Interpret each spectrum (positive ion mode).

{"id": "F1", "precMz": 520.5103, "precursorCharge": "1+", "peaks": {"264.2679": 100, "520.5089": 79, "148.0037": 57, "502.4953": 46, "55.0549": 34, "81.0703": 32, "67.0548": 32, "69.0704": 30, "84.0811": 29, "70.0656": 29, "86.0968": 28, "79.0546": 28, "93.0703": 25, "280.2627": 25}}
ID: Head-group and chain ions give ceramide: Cer 18:1;O2/16:0, C34H67NO3, [M+H-H2O]+. Observed at 5.9 min.
Annotated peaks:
m/z 55.0549 C4H7+
m/z 67.0548 C5H7+
m/z 69.0704 C5H9+
m/z 70.0656 C4H8N+
m/z 79.0546 C6H7+
m/z 81.0703 C6H9+
m/z 84.0811 C5H10N+
m/z 93.0703 C7H9+
m/z 520.5089 C34H66NO2+ (precursor)

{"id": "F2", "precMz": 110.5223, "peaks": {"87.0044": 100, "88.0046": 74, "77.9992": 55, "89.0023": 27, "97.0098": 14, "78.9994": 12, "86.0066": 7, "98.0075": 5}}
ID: No annotation. Observed at 5.9 min.

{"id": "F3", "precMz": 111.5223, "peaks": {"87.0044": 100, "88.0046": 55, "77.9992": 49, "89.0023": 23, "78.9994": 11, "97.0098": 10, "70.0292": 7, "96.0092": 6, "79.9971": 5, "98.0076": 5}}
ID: Unknown. Observed at 5.9 min.

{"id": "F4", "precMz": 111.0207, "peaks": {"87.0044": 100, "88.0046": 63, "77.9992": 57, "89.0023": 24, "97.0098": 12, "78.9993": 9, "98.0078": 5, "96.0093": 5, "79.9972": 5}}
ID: Not annotated. Observed at 5.9 min.

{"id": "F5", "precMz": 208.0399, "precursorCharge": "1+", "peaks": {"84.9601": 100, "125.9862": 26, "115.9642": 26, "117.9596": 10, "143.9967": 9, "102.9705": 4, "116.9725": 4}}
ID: Unassigned. Observed at 5.9 min.

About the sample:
MS platform: Q Exactive Plus
Run type: blank
Method: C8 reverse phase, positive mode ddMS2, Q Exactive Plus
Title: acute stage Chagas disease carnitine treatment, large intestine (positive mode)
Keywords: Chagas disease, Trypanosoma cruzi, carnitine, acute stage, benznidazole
